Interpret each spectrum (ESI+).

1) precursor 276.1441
strong (>30%): 171.102 [C9H15O3+] 241.107 [C12H17O5+ (H2O + NH3 lost)] 111.081 [C7H11O+] 153.091 [C9H13O2+] 125.096
medium (5-30%): 111.044 [C6H7O2+] 199.097 [C10H15O4+ (C2H7NO2 lost)] 181.086 [C10H13O3+ (C2H9NO3 lost)] 135.081 107.086 [C8H11+]
weak (<5%): 113.060 [C6H9O2+]
Interpretation: Ion formula C12H22NO6+; adduct and structure open. Retention 5.2 min.

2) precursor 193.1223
strong (>30%): 135.081 109.065 [C7H9O+ (C5H8O lost)]
medium (5-30%): 175.112 [C12H15O+ (H2O lost)] 85.065 [C5H9O+] 147.117 [C11H15+ (CH2O2 lost)] 107.086 [C8H11+ (C4H6O2 lost)] 119.086 [C9H11+ (C3H6O2 lost)] 193.122 [C12H17O2+ (precursor)] 157.101 [C12H13+ (2 H2O lost)] 95.086 [C7H11+ (C5H6O2 lost)] 105.070 [C8H9+ (C4H8O2 lost)] 151.112 [C10H15O+ (C2H2O lost)] 133.101
weak (<5%): 147.080 [C10H11O+ (C2H6O lost)] 91.055 [C7H7+] 123.081 81.070 [C6H9+] 79.055 [C6H7+]
Interpretation: Ion formula C12H17O2+; adduct and structure open. Retention 5.2 min.

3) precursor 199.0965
strong (>30%): 121.065 [C8H9O+ (C2H6O3 lost)] 139.075 [C8H11O2+ (C2H4O2 lost)] 167.070 [C9H11O3+ (CH4O lost)] 123.081 149.060 [C9H9O2+ (CH6O2 lost)] 93.070 [C7H9+] 185.081 [C9H13O4+ (CH2 lost)] 111.081 [C7H11O+ (C3H4O3 lost)]
medium (5-30%): 97.065 [C6H9O+] 95.086 [C7H11+] 121.101 81.070 [C6H9+] 139.111 107.086 [C8H11+ (C2H4O4 lost)] 105.070 [C8H9+ (C2H6O4 lost)] 111.044 [C6H7O2+ (C4H8O2 lost)] 91.055 [C7H7+] 125.096 181.086 [C10H13O3+ (H2O lost)] 153.091 [C9H13O2+ (CH2O2 lost)] 95.050 [C6H7O+] 125.060 [C7H9O2+ (C3H6O2 lost)]
weak (<5%): 135.080 109.065 [C7H9O+ (C3H6O3 lost)] 107.049 [C7H7O+ (C3H8O3 lost)] 79.055 [C6H7+] 181.122
Interpretation: Ion formula C10H15O4+; adduct and structure open. Possibly an in-source product of scan 1. Retention 5.2 min.

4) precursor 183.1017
strong (>30%): 123.081 151.075 [C9H11O2+ (CH4O lost)] 95.086 [C7H11+ (C3H4O3 lost)]
medium (5-30%): 109.065 [C7H9O+ (C3H6O2 lost)] 141.091 [C8H13O2+ (C2H2O lost)] 123.117 137.096 107.086 [C8H11+ (C2H4O3 lost)] 109.102 [C8H13+ (C2H2O3 lost)] 81.071 [C6H9+] 119.086 [C9H11+ (CH2O2 + H2O lost)] 165.091 [C10H13O2+ (H2O lost)] 183.102 [C10H15O3+ (precursor)] 165.055
weak (<5%): 98.985 125.096 105.070 [C8H9+ (C2H6O3 lost)] 165.128 121.101
Interpretation: Ion formula C10H15O3+; adduct and structure open. Retention 5.3 min.

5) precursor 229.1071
strong (>30%): 109.065 [C7H9O+] 169.086 [C9H13O3+ (C2H4O2 lost)]
medium (5-30%): 123.081 81.070 [C6H9+] 135.080 123.117 111.044 [C6H7O2+] 107.086 [C8H11+] 193.122 175.112 79.055 [C6H7+] 141.091 [C8H13O2+ (C3H4O3 lost)]
weak (<5%): 127.075 [C7H11O2+] 165.127
Interpretation: Ion C11H17O5+, likely [M+H]+ of C11H16O5; structure open. Retention 5.2 min.

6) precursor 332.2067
strong (>30%): 169.086 [C9H13O3+] 109.065 [C7H9O+] 113.060 [C6H9O2+]
medium (5-30%): 111.081 [C7H11O+] 123.081 171.102 [C9H15O3+] 237.112 [C13H17O4+ (C3H13NO2 lost)] 297.169 297.133 131.070 [C6H11O3+] 111.044 [C6H7O2+] 279.158 219.102 [C13H15O3+] 315.143 153.091 [C9H13O2+] 101.060 [C5H9O2+] 255.123 [C13H19O5+ (C3H11NO lost)] 279.122 191.107 265.107 127.075 [C7H11O2+] 251.164 273.133 283.117 81.070 [C6H9+] 97.065 [C6H9O+] 125.096 269.138
Interpretation: Ion C16H30NO6+, likely [M+NH4]+ of C16H26O6; structure open. Retention 5.2 min.

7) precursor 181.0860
strong (>30%): 123.081 121.101 139.075 [C8H11O2+ (C2H2O lost)] 121.065 [C8H9O+ (C2H4O2 lost)] 181.086 [C10H13O3+ (precursor)] 135.081 107.086 [C8H11+ (C2H2O3 lost)] 93.070 [C7H9+ (C3H4O3 lost)]
medium (5-30%): 139.112 135.117 111.044 [C6H7O2+ (C4H6O lost)] 163.112 111.081 [C7H11O+ (C3H2O2 lost)] 99.045 [C5H7O2+ (C5H6O lost)] 163.075 [C10H11O2+ (H2O lost)] 95.086 [C7H11+ (C3H2O3 lost)] 149.060 [C9H9O2+ (CH4O lost)] 111.117 97.065 [C6H9O+ (C4H4O2 lost)] 79.055 [C6H7+] 153.091 [C9H13O2+ (CO lost)] 91.055 [C7H7+ (C3H6O3 lost)] 137.096 109.065 [C7H9O+ (C3H4O2 lost)] 105.070 [C8H9+ (C2H4O3 lost)] 145.101 81.071 [C6H9+] 95.050 [C6H7O+ (C4H6O2 lost)]
Interpretation: Ion formula C10H13O3+; adduct and structure open. Retention 5.3 min.

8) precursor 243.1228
strong (>30%): 123.081 167.070 [C9H11O3+ (C3H8O2 lost)] 165.091 [C10H13O2+ (C2H6O3 lost)] 97.065 [C6H9O+] 115.076 [C6H11O2+] 151.075 [C9H11O2+ (C3H8O3 lost)] 147.080 [C10H11O+ (C2H8O4 lost)] 193.086 [C11H13O3+ (CH6O2 lost)]
medium (5-30%): 119.086 [C9H11+] 207.102 [C12H15O3+ (2 H2O lost)] 133.065 [C9H9O+] 225.112 [C12H17O4+ (H2O lost)] 175.075 [C11H11O2+ (CH8O3 lost)] 105.070 [C8H9+] 95.086 [C7H11+] 183.102 [C10H15O3+ (C2H4O2 lost)] 211.097 [C11H15O4+ (CH4O lost)] 109.065 [C7H9O+] 137.096 113.060 [C6H9O2+] 179.107 [C11H15O2+ (CH2O2 + H2O lost)] 169.086 [C9H13O3+ (C3H6O2 lost)] 197.117 [C11H17O3+ (CH2O2 lost)] 109.102 [C8H13+] 121.101 139.075 [C8H11O2+] 107.086 [C8H11+] 135.044
Interpretation: Ion formula C12H19O5+; adduct and structure open. Retention 5.2 min.

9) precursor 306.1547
strong (>30%): 169.086 [C9H13O3+] 109.065 [C7H9O+] 229.107 [C11H17O5+ (C2H7NO2 lost)] 183.102 [C10H15O3+]
medium (5-30%): 123.081 179.070 [C10H11O3+] 127.075 [C7H11O2+] 111.044 [C6H7O2+] 289.128 [C13H21O7+ (NH3 lost)] 141.091 [C8H13O2+] 151.075 [C9H11O2+] 101.060 [C5H9O2+] 161.060 [C10H9O2+] 193.122 [C12H17O2+] 239.128 85.065 [C5H9O+] 113.060 [C6H9O2+] 81.070 [C6H9+] 193.086 [C11H13O3+] 133.065 [C9H9O+] 211.097 [C11H15O4+ (C2H9NO3 lost)] 185.117 [C10H17O3+] 211.133 [C12H19O3+ (CH5NO4 lost)]
weak (<5%): 257.138 97.065 [C6H9O+] 175.112 [C12H15O+] 107.086 [C8H11+] 197.081 [C10H13O4+]
Interpretation: Ion C13H24NO7+, likely [M+NH4]+ of C13H20O7; structure open. Retention 5.2 min.

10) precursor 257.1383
strong (>30%): 181.086 [C10H13O3+ (C3H8O2 lost)] 179.107 [C11H15O2+ (C2H6O3 lost)] 123.081 221.117 [C13H17O3+ (2 H2O lost)] 133.101 193.122 [C12H17O2+ (CH2O2 + H2O lost)] 111.044 [C6H7O2+] 109.065 [C7H9O+] 151.112 [C10H15O+] 135.081 139.075 [C8H11O2+] 175.112 [C12H15O+ (CH6O4 lost)] 107.086 [C8H11+]
medium (5-30%): 161.096 [C11H13O+ (C2H8O4 lost)] 137.096 119.086 [C9H11+] 113.060 [C6H9O2+] 239.128 [C13H19O4+ (H2O lost)] 97.065 [C6H9O+] 95.086 [C7H11+] 143.070 [C7H11O3+] 111.081 [C7H11O+] 121.101 139.112 [C9H15O+] 179.071 [C10H11O3+ (C3H10O2 lost)] 183.102 [C10H15O3+ (C3H6O2 lost)] 165.055 101.060 [C5H9O2+]
Interpretation: Ion formula C13H21O5+; adduct and structure open. Retention 5.2 min.

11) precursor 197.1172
strong (>30%): 95.086 [C7H11+] 137.096
medium (5-30%): 139.075 [C8H11O2+ (C3H6O lost)] 133.101 155.107 [C9H15O2+ (C2H2O lost)] 179.107 [C11H15O2+ (H2O lost)] 197.117 [C11H17O3+ (precursor)] 119.086 [C9H11+ (C2H6O3 lost)] 161.096 [C11H13O+ (2 H2O lost)] 109.102 [C8H13+ (C3H4O3 lost)] 137.060 [C8H9O2+ (C3H8O lost)] 97.065 [C6H9O+] 113.060 [C6H9O2+ (C5H8O lost)] 99.044 [C5H7O2+ (C6H10O lost)] 123.081 85.065 [C5H9O+] 121.101 113.096 [C7H13O+ (C4H4O2 lost)] 151.112 [C10H15O+ (CH2O2 lost)] 109.065 [C7H9O+ (C4H8O2 lost)] 107.086 [C8H11+ (C3H6O3 lost)] 93.070 [C7H9+] 151.075 [C9H11O2+ (C2H6O lost)]
weak (<5%): 121.065 [C8H9O+ (C3H8O2 lost)] 95.050 [C6H7O+] 111.081 [C7H11O+ (C4H6O2 lost)]
Interpretation: Ion formula C11H17O3+; adduct and structure open. Retention 5.2 min.

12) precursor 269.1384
strong (>30%): 169.086 [C9H13O3+] 123.081 165.091 [C10H13O2+] 109.065 [C7H9O+] 125.060 [C7H9O2+] 85.029 [C4H5O2+]
medium (5-30%): 269.138 [C14H21O5+ (precursor)] 101.060 [C5H9O2+] 163.112 [C11H15O+] 191.107 [C12H15O2+ (C2H6O3 lost)] 121.101 111.044 [C6H7O2+] 107.086 [C8H11+] 251.128 [C14H19O4+ (H2O lost)] 211.097 [C11H15O4+ (C3H6O lost)] 223.133 [C13H19O3+ (CH2O2 lost)] 205.122 [C13H17O2+ (CH2O2 + H2O lost)] 149.096 [C10H13O+] 147.080 [C10H11O+] 145.101 [C11H13+] 233.117 [C14H17O3+ (2 H2O lost)] 209.117 [C12H17O3+ (C2H4O2 lost)] 81.070 [C6H9+] 97.065 [C6H9O+] 193.086 [C11H13O3+ (C3H8O2 lost)] 155.070 [C8H11O3+] 135.081 173.096 [C12H13O+ (C2H8O4 lost)]
Interpretation: Ion formula C14H21O5+; adduct and structure open. Retention 5.2 min.

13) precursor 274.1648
strong (>30%): 181.086 [C10H13O3+ (C3H11NO2 lost)] 239.128 [C13H19O4+ (H2O + NH3 lost)] 193.122 [C12H17O2+ (CH7NO3 lost)] 257.138 [C13H21O5+ (NH3 lost)] 221.117 [C13H17O3+ (2 H2O + NH3 lost)] 111.044 [C6H7O2+] 211.133 [C12H19O3+ (CH5NO2 lost)] 113.060 [C6H9O2+] 109.065 [C7H9O+] 175.112 [C12H15O+ (CH9NO4 lost)]
medium (5-30%): 99.045 [C5H7O2+] 101.060 [C5H9O2+] 179.107 [C11H15O2+ (C2H9NO3 lost)] 135.081 111.081 [C7H11O+] 167.107 [C10H15O2+] 121.101 203.107 [C13H15O2+ (H9NO3 lost)] 123.081 151.112 [C10H15O+] 97.065 [C6H9O+] 107.086 [C8H11+] 161.096 [C11H13O+] 123.117 131.070 [C6H11O3+] 139.075 [C8H11O2+] 169.122 [C10H17O2+] 133.101
Interpretation: Ion formula C13H24NO5+; adduct and structure open. Retention 5.2 min.

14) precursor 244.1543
strong (>30%): 169.086 [C9H13O3+ (C3H9NO lost)] 209.117 [C12H17O3+ (H2O + NH3 lost)]
medium (5-30%): 227.128 [C12H19O4+ (NH3 lost)] 123.081 111.081 [C7H11O+] 99.044 [C5H7O2+] 113.060 [C6H9O2+] 191.107 [C12H15O2+ (2 H2O + NH3 lost)] 163.112 [C11H15O+ (CH7NO3 lost)] 181.122 [C11H17O2+ (CH5NO2 lost)] 121.101
weak (<5%): 149.096 [C10H13O+ (C2H9NO3 lost)]
Interpretation: Ion C12H22NO4+, likely [M+NH4]+ of C12H18O4; structure open. Retention 5.2 min.

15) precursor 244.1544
strong (>30%): 209.117 [C12H17O3+ (H2O + NH3 lost)] 227.128 [C12H19O4+ (NH3 lost)] 111.081 [C7H11O+] 113.060 [C6H9O2+] 99.045 [C5H7O2+]
medium (5-30%): 191.107 [C12H15O2+ (2 H2O + NH3 lost)] 163.112 [C11H15O+ (CH7NO3 lost)] 181.122 [C11H17O2+ (CH5NO2 lost)] 121.101 244.154 [C12H22NO4+ (precursor)] 97.065 [C6H9O+] 149.096 [C10H13O+ (C2H9NO3 lost)] 169.086 [C9H13O3+ (C3H9NO lost)]
Interpretation: Ion formula C12H22NO4+; adduct and structure open. Retention 5.3 min.

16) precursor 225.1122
strong (>30%): 165.091 [C10H13O2+ (C2H4O2 lost)] 155.070 [C8H11O3+ (C4H6O lost)] 123.081 207.102 [C12H15O3+ (H2O lost)] 137.096 225.112 [C12H17O4+ (precursor)] 179.107 [C11H15O2+ (CH2O2 lost)] 183.102 [C10H15O3+ (C2H2O lost)]
medium (5-30%): 151.075 [C9H11O2+ (C3H6O2 lost)] 119.086 [C9H11+] 109.065 [C7H9O+] 147.081 [C10H11O+ (C2H6O3 lost)] 113.060 [C6H9O2+] 109.102 [C8H13+] 161.096 [C11H13O+ (CH2O2 + H2O lost)] 107.086 [C8H11+] 207.137 121.065 [C8H9O+] 149.096 [C10H13O+ (C2H4O3 lost)] 121.101 133.101 189.091 [C12H13O2+ (2 H2O lost)] 137.060 [C8H9O2+ (C4H8O2 lost)] 95.086 [C7H11+] 97.065 [C6H9O+] 105.070 [C8H9+] 167.070 [C9H11O3+ (C3H6O lost)] 93.070 [C7H9+]
Interpretation: Ion formula C12H17O4+; adduct and structure open. Retention 5.3 min.

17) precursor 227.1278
strong (>30%): 99.044 [C5H7O2+] 113.060 [C6H9O2+] 209.117 [C12H17O3+ (H2O lost)] 111.081 [C7H11O+] 163.112 [C11H15O+ (CH2O2 + H2O lost)] 191.107 [C12H15O2+ (2 H2O lost)] 121.101
medium (5-30%): 149.096 [C10H13O+ (C2H6O3 lost)] 181.122 [C11H17O2+ (CH2O2 lost)] 107.086 [C8H11+] 123.081 145.101 [C11H13+ (CH6O4 lost)] 167.107 [C10H15O2+ (C2H4O2 lost)] 97.065 [C6H9O+] 109.065 [C7H9O+] 135.117 227.127 [C12H19O4+ (precursor)] 93.070 [C7H9+] 135.080 153.055 [C8H9O3+ (C4H10O lost)] 169.086 [C9H13O3+ (C3H6O lost)] 173.096 [C12H13O+ (3 H2O lost)] 177.091 [C11H13O2+ (CH6O2 lost)] 119.086 [C9H11+] 125.096 167.070 [C9H11O3+ (C3H8O lost)] 131.086 [C10H11+ (C2H8O4 lost)] 105.070 [C8H9+]
Interpretation: Ion formula C12H19O4+; adduct and structure open. Retention 5.3 min.

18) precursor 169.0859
strong (>30%): 109.065 [C7H9O+ (C2H4O2 lost)] 123.081 81.070 [C6H9+ (C3H4O3 lost)]
medium (5-30%): 137.060 [C8H9O2+ (CH4O lost)] 169.086 [C9H13O3+ (precursor)] 127.076 [C7H11O2+ (C2H2O lost)] 111.044 [C6H7O2+ (C3H6O lost)] 151.075 [C9H11O2+ (H2O lost)] 109.101 79.055 [C6H7+ (C3H6O3 lost)] 95.086 [C7H11+ (C2H2O3 lost)] 95.050 [C6H7O+ (C3H6O2 lost)] 113.060 [C6H9O2+ (C3H4O lost)] 141.091 [C8H13O2+ (CO lost)] 123.117
weak (<5%): 151.039
Interpretation: Ion formula C9H13O3+; adduct and structure open. Retention 5.2 min.

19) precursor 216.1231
strong (>30%): 185.081 [C9H13O4+ (CH5N lost)] 149.060 [C9H9O2+ (CH9NO2 lost)] 121.065 [C8H9O+ (C2H9NO3 lost)] 167.070 [C9H11O3+ (CH7NO lost)]
medium (5-30%): 123.081 199.096 [C10H15O4+ (NH3 lost)] 181.086 [C10H13O3+ (H2O + NH3 lost)] 139.075 [C8H11O2+ (C2H7NO2 lost)] 97.065 [C6H9O+] 93.070 [C7H9+] 95.086 [C7H11+]
weak (<5%): 111.081 [C7H11O+]
Interpretation: Ion C10H18NO4+, likely [M+NH4]+ of C10H14O4; structure open. Retention 5.2 min.

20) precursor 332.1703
strong (>30%): 169.086 [C9H13O3+] 111.081 [C7H11O+] 113.060 [C6H9O2+] 109.065 [C7H9O+] 171.102 [C9H15O3+]
medium (5-30%): 131.070 [C6H11O3+] 297.169 237.112 [C13H17O4+ (C2H9NO3 lost)] 111.044 [C6H7O2+] 297.133 123.081 315.143 219.102 [C13H15O3+] 279.158 93.070 [C7H9+] 101.060 [C5H9O2+] 153.091 [C9H13O2+] 279.122 191.107 [C12H15O2+] 265.107 [C14H17O5+ (CH9NO2 lost)] 177.091 [C11H13O2+] 255.123 [C13H19O5+ (C2H7NO2 lost)] 269.138 [C14H21O5+ (CH5NO2 lost)] 283.117 97.065 [C6H9O+] 127.076 [C7H11O2+] 149.096 [C10H13O+] 209.117 [C12H17O3+]
Interpretation: Ion C15H26NO7+, likely [M+NH4]+ of C15H22O7; structure open. Retention 5.2 min.
Candidates for C15H22O7 [M+NH4]+, with the chance of each: COC(=O)C(C)C1CCC(=O)C2CCC3(C)OOC21C(O)O3: 0.08; Pestalotiopyrone L, CCCCC(O)(CC(O)C(=O)OC)c1cc(OC)cc(=O)o1: 0.06; COC12CCCCC1(OC)OC1C3CC(O)(CC1O2)C(=O)O3: 0.04; none of these: 0.82

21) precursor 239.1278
strong (>30%): 179.107 [C11H15O2+ (C2H4O2 lost)] 163.075 [C10H11O2+ (C3H8O2 lost)] 161.096 [C11H13O+ (C2H6O3 lost)] 181.086 [C10H13O3+ (C3H6O lost)] 99.045 [C5H7O2+] 109.065 [C7H9O+] 221.117 [C13H17O3+ (H2O lost)] 123.081 175.112 [C12H15O+ (CH2O2 + H2O lost)] 133.101 239.127 [C13H19O4+ (precursor)] 203.107 [C13H15O2+ (2 H2O lost)] 193.122 [C12H17O2+ (CH2O2 lost)] 111.044 [C6H7O2+] 151.112 [C10H15O+ (C3H4O3 lost)] 119.086 [C9H11+] 139.075 [C8H11O2+] 137.096 107.086 [C8H11+] 135.081
medium (5-30%): 111.081 [C7H11O+] 93.070 [C7H9+] 179.070 [C10H11O3+ (C3H8O lost)] 95.050 [C6H7O+] 121.101 105.070 [C8H9+] 125.060 [C7H9O2+] 121.065 [C8H9O+]
Interpretation: Ion formula C13H19O4+; adduct and structure open. Retention 5.2 min.

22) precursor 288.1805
strong (>30%): 111.044 [C6H7O2+] 253.143 [C14H21O4+ (H2O + NH3 lost)] 165.127 [C11H17O+] 193.086 [C11H13O3+ (C3H13NO2 lost)] 123.081 211.097 [C11H15O4+ (C3H11NO lost)] 235.133 [C14H19O3+ (2 H2O + NH3 lost)] 175.075 [C11H11O2+] 207.138 [C13H19O2+ (CH7NO3 lost)] 121.101 127.076 [C7H11O2+] 147.117 [C11H15+] 109.065 [C7H9O+] 107.086 [C8H11+] 225.148 [C13H21O3+ (CH5NO2 lost)] 195.102 [C11H15O3+ (C3H11NO2 lost)] 271.154 [C14H23O5+ (NH3 lost)]
medium (5-30%): 167.107 [C10H15O2+] 165.091 175.112 [C12H15O+] 217.122 [C14H17O2+ (H9NO3 lost)] 147.080 [C10H11O+] 213.112 [C11H17O4+ (C3H9NO lost)] 189.127 [C13H17O+ (CH9NO4 lost)] 125.096 183.102 [C10H15O3+] 151.112 [C10H15O+] 193.122 [C12H17O2+ (C2H9NO3 lost)]
Interpretation: Ion formula C14H26NO5+; adduct and structure open. Retention 5.3 min.

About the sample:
Source given for the study: environmental samples
Mass spectrometer: Q Exactive
Study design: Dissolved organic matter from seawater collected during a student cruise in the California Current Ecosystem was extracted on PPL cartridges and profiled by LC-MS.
Material: seawater dissolved organic matter
Setting: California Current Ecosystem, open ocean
Extract: solid-phase extraction, PPL cartridge
Title: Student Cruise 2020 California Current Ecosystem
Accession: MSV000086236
